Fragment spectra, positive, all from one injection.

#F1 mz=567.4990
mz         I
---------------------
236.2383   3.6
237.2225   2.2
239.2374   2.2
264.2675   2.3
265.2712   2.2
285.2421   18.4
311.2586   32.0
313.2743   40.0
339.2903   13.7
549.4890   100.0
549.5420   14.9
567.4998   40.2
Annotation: Ion C35H67O5+, likely [M+H]+ of C35H66O5; structure open. Class: Glycerolipids. Estimated probability 0.98. tR 7.4 min.
Annotated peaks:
  m/z 567.4998 precursor
  m/z 549.4890 C35H65O4+ (loss of H2O)
  m/z 339.2903 C21H39O3+
  m/z 313.2743 C19H37O3+
  m/z 311.2586 C19H35O3+
  m/z 285.2421 C17H33O3+

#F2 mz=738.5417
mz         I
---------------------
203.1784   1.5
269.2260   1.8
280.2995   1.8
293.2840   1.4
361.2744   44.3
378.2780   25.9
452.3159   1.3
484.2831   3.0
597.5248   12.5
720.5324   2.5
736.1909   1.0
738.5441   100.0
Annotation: Ion C42H77NO7P+, likely [M+H]+ of C42H76NO7P; structure open. Estimated probability 0.99. tR 6.8 min.
Annotated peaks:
  m/z 738.5441 precursor
  m/z 720.5324 C42H75NO6P+ (loss of H2O)
  m/z 597.5248 C40H69O3+ (loss of C2H8NO4P)
  m/z 484.2831 C25H43NO6P+
  m/z 361.2744 C23H37O3+
  m/z 280.2995 C19H38N+
  m/z 269.2260 C20H29+

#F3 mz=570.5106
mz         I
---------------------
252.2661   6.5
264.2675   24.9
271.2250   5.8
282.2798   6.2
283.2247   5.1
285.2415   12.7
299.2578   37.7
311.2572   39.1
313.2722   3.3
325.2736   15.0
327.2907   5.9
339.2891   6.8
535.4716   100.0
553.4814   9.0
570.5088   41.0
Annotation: Composition C34H68NO5+; not identified further. Class: Glycerolipids. Estimated probability 1.00. tR 7.0 min.
Annotated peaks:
  m/z 570.5088 precursor
  m/z 553.4814 C34H65O5+ (loss of NH3)
  m/z 535.4716 C34H63O4+ (loss of H2O + NH3)
  m/z 339.2891 C21H39O3+
  m/z 327.2907 C20H39O3+
  m/z 325.2736 C20H37O3+
  m/z 311.2572 C19H35O3+
  m/z 299.2578 C18H35O3+
  m/z 285.2415 C17H33O3+
  m/z 282.2798 C18H36NO+
  m/z 264.2675 C18H34N+

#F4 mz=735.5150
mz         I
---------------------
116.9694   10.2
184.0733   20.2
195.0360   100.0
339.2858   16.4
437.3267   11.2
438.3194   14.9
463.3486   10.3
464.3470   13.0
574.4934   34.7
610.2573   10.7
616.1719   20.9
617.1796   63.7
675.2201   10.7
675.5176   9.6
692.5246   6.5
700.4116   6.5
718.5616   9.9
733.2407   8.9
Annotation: Unknown. tR 7.3 min.

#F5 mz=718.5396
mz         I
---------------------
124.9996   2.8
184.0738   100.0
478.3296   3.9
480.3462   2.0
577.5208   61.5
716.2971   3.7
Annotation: Composition C39H77NO8P+; not identified further. Estimated probability 0.99. tR 6.8 min.
Annotated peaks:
  m/z 577.5208 C37H69O4+ (loss of C2H8NO4P)
  m/z 184.0738 C5H15NO4P+

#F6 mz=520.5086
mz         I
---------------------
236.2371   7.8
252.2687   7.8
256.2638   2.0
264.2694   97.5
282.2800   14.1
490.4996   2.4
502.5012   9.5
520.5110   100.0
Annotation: Composition C34H66NO2+; not identified further. Class: Sphingolipids. Estimated probability 1.00. tR 6.8 min.
Annotated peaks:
  m/z 520.5110 precursor
  m/z 502.5012 C34H64NO+ (loss of H2O)
  m/z 282.2800 C18H36NO+
  m/z 264.2694 C18H34N+
  m/z 252.2687 C17H34N+
  m/z 236.2371 C16H30N+

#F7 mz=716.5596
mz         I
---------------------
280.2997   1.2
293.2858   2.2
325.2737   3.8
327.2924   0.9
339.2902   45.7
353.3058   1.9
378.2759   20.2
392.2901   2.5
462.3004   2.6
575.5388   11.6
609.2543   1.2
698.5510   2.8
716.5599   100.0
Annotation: Ion C40H79NO7P+, likely [M+H]+ of C40H78NO7P; structure open. Class: Glycerophospholipids. Estimated probability 0.99. tR 7.3 min.
Annotated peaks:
  m/z 716.5599 precursor
  m/z 698.5510 C40H77NO6P+ (loss of H2O)
  m/z 575.5388 C38H71O3+ (loss of C2H8NO4P)
  m/z 462.3004 C23H45NO6P+
  m/z 392.2901 C20H43NO4P+
  m/z 378.2759 C19H41NO4P+
  m/z 353.3058 C22H41O3+
  m/z 339.2902 C21H39O3+
  m/z 325.2737 C20H37O3+
  m/z 293.2858 C20H37O+

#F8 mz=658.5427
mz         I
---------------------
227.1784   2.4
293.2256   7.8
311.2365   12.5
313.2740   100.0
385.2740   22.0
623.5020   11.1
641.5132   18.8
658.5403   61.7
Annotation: DG 16:0_22:6, C41H68O5, [M+NH4]+; diacylglycerol by its class-specific fragments. tR 7.3 min.
Annotated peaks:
  m/z 658.5403 precursor
  m/z 641.5132 C41H69O5+ (loss of NH3)
  m/z 623.5020 C41H67O4+ (loss of H2O + NH3)
  m/z 385.2740 C25H37O3+
  m/z 313.2740 C19H37O3+
  m/z 311.2365 C22H31O+
  m/z 293.2256 C22H29+

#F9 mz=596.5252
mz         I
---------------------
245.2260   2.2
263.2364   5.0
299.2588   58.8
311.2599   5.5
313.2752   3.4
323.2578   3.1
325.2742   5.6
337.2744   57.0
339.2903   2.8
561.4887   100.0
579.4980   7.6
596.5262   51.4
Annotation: DG 15:0_18:2, C36H66O5, [M+NH4]+; diacylglycerol by its class-specific fragments. tR 7.2 min.
Annotated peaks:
  m/z 596.5262 precursor
  m/z 579.4980 C36H67O5+ (loss of NH3)
  m/z 561.4887 C36H65O4+ (loss of H2O + NH3)
  m/z 337.2744 C21H37O3+
  m/z 325.2742 C20H37O3+
  m/z 311.2599 C19H35O3+
  m/z 299.2588 C18H35O3+
  m/z 263.2364 C18H31O+

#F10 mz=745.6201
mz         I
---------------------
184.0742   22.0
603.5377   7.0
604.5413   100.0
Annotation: Ion C42H86N2O6P+, likely [M+H]+ of C42H85N2O6P; structure open. Estimated probability 0.95. tR 6.8 min.
Annotated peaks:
  m/z 604.5413 C35H75NO4P+ (loss of C7H11NO2)
  m/z 184.0742 C5H15NO4P+

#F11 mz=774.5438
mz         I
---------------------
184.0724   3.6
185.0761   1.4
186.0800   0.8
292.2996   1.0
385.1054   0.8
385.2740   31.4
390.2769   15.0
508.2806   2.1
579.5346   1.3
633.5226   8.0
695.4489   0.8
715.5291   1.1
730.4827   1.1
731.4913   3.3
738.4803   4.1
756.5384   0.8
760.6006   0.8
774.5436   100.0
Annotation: Composition C45H77NO7P+; not identified further. Class: Glycerophospholipids. Estimated probability 1.00. tR 6.6 min.
Annotated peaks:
  m/z 774.5436 precursor
  m/z 731.4913 C42H70NO7P+•
  m/z 579.5346 C37H71O4+ (loss of C8H6NO3P)
  m/z 508.2806 C27H43NO6P+
  m/z 184.0724 C5H15NO4P+

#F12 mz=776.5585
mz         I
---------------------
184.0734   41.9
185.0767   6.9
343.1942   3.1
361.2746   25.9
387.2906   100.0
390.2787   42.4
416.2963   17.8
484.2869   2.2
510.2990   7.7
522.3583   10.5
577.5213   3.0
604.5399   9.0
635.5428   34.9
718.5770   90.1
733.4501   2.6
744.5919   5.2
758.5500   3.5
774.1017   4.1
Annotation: Composition C45H79NO7P+; not identified further. Estimated probability 0.99. tR 6.8 min.
Annotated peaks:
  m/z 635.5428 C43H71O3+ (loss of C2H8NO4P)
  m/z 522.3583 C26H53NO7P+
  m/z 510.2990 C27H45NO6P+
  m/z 416.2963 C29H38NO+
  m/z 387.2906 C25H39O3+
  m/z 361.2746 C23H37O3+
  m/z 184.0734 C5H15NO4P+

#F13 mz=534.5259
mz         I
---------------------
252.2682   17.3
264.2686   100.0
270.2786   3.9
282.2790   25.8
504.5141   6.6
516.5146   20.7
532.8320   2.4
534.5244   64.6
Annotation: Composition C35H68NO2+; not identified further. Estimated probability 1.00. tR 7.0 min.
Annotated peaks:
  m/z 534.5244 precursor
  m/z 516.5146 C35H66NO+ (loss of H2O)
  m/z 504.5141 C34H66NO+ (loss of CH2O)
  m/z 282.2790 C18H36NO+
  m/z 264.2686 C18H34N+
  m/z 252.2682 C17H34N+

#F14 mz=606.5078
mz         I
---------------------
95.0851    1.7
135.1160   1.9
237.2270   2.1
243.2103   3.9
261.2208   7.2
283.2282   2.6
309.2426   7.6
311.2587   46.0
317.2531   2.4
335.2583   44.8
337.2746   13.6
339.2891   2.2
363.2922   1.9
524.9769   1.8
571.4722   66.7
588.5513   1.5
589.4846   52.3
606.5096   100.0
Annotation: Fragments are those of a diacylglycerol. Mass fits DG 16:1_18:3, C37H64O5, as [M+NH4]+. Chain lengths come from the fragments; sn-positions and double-bond positions are open. tR 6.7 min.
Annotated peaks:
  m/z 606.5096 precursor
  m/z 589.4846 C37H65O5+ (loss of NH3)
  m/z 571.4722 C37H63O4+ (loss of H2O + NH3)
  m/z 337.2746 C21H37O3+
  m/z 335.2583 C21H35O3+
  m/z 311.2587 C19H35O3+
  m/z 309.2426 C19H33O3+
  m/z 261.2208 C18H29O+
  m/z 243.2103 C18H27+

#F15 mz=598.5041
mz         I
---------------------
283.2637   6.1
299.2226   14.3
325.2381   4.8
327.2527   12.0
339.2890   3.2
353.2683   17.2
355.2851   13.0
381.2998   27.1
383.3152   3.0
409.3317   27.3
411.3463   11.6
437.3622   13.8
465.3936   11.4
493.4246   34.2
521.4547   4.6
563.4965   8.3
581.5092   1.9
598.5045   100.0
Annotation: triacylglycerol; TG 32:1; C35H64O6; [M+NH4]+. Only the total of carbons and double bonds is known. tR 7.3 min.
Annotated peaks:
  m/z 598.5045 precursor
  m/z 521.4547 C33H61O4+ (loss of C2H7NO2)
  m/z 493.4246 C31H57O4+ (loss of C4H11NO2)
  m/z 465.3936 C29H53O4+ (loss of C6H15NO2)
  m/z 437.3622 C27H49O4+ (loss of C8H19NO2)
  m/z 411.3463 C25H47O4+ (loss of C10H21NO2)
  m/z 409.3317 C25H45O4+ (loss of C10H23NO2)
  m/z 383.3152 C23H43O4+
  m/z 381.2998 C23H41O4+
  m/z 355.2851 C21H39O4+
  m/z 353.2683 C21H37O4+
  m/z 339.2890 C21H39O3+
  m/z 327.2527 C19H35O4+
  m/z 325.2381 C19H33O4+
  m/z 299.2226 C17H31O4+
  m/z 283.2637 C18H35O2+

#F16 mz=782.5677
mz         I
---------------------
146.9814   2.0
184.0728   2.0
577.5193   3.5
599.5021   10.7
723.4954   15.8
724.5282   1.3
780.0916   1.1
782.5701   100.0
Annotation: [M+Na]+ of PC 34:1, C42H82NO8P. Estimated probability 0.94. tR 6.6 min.
Annotated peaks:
  m/z 782.5701 precursor
  m/z 723.4954 C39H73NaO8P+ (loss of C3H9N)
  m/z 146.9814 C2H5NaO4P+

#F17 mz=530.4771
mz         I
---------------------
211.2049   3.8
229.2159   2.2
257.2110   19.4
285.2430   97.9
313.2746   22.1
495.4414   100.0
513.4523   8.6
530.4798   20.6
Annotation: [M+NH4]+ of DG 14:0_14:0, C31H60O5 (rule-based lipid annotation). Branching and the place of the chain on the backbone are not determined. tR 6.6 min.
Annotated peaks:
  m/z 530.4798 precursor
  m/z 513.4523 C31H61O5+ (loss of NH3)
  m/z 495.4414 C31H59O4+ (loss of H2O + NH3)
  m/z 313.2746 C19H37O3+
  m/z 285.2430 C17H33O3+
  m/z 257.2110 C15H29O3+

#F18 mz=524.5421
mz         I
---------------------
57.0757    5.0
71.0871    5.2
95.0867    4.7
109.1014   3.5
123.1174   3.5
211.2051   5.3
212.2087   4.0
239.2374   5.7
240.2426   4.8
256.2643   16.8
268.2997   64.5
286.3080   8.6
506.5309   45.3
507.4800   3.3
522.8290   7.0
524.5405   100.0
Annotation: Ion C34H70NO2+, likely [M+H]+ of C34H69NO2; structure open. Estimated probability 0.95. tR 7.3 min.
Structure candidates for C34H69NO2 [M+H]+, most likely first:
  N-[(2S,3R)-3-hydroxyoctadecan-2-yl]hexadecanamide, CCCCCCCCCCCCCCCC(=O)NC(C)C(O)CCCCCCCCCCCCCCC 30%
  something else 70%
Annotated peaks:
  m/z 524.5405 precursor
  m/z 506.5309 C34H68NO+ (loss of H2O)
  m/z 268.2997 C18H38N+
  m/z 256.2643 C16H34NO+
  m/z 239.2374 C16H31O+
  m/z 211.2051 C14H27O+
  m/z 123.1174 C9H15+
  m/z 109.1014 C8H13+
  m/z 95.0867 C7H11+

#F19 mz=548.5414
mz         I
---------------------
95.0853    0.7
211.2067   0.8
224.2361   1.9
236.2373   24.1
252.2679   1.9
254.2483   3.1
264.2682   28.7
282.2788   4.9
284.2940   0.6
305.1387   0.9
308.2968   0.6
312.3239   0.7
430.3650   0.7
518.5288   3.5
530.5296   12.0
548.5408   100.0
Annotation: Fragments are those of a ceramide. Mass fits Cer 36:1;O2, C36H71NO3, as [M+H-H2O]+. tR 7.4 min.
Annotated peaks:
  m/z 548.5408 precursor
  m/z 530.5296 C36H68NO+ (loss of H2O)
  m/z 518.5288 C35H68NO+ (loss of CH2O)
  m/z 282.2788 C18H36NO+
  m/z 264.2682 C18H34N+
  m/z 254.2483 C16H32NO+
  m/z 252.2679 C17H34N+
  m/z 236.2373 C16H30N+
  m/z 224.2361 C15H30N+

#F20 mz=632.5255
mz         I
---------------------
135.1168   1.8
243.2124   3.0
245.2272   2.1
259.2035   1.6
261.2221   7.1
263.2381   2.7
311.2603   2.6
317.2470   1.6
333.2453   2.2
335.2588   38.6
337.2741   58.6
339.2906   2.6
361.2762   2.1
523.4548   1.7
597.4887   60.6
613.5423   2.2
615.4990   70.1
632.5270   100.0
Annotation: DG 18:2_18:3, C39H66O5, [M+NH4]+; diacylglycerol by its class-specific fragments. Chain lengths come from the fragments; sn-positions and double-bond positions are open. tR 6.9 min.
Annotated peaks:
  m/z 615.4990 C39H67O5+ (loss of NH3)
  m/z 597.4887 C39H65O4+ (loss of H2O + NH3)
  m/z 337.2741 C21H37O3+
  m/z 335.2588 C21H35O3+
  m/z 261.2221 C18H29O+
  m/z 243.2124 C18H27+

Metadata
Species: Homo sapiens
Sample: method: QTOF positive mode; material: white subcutaneous adipose tissue
Project: Metabolomics Workbench ST000662 - GNPS - Lipidomics of hormone-sensitive lipase variants
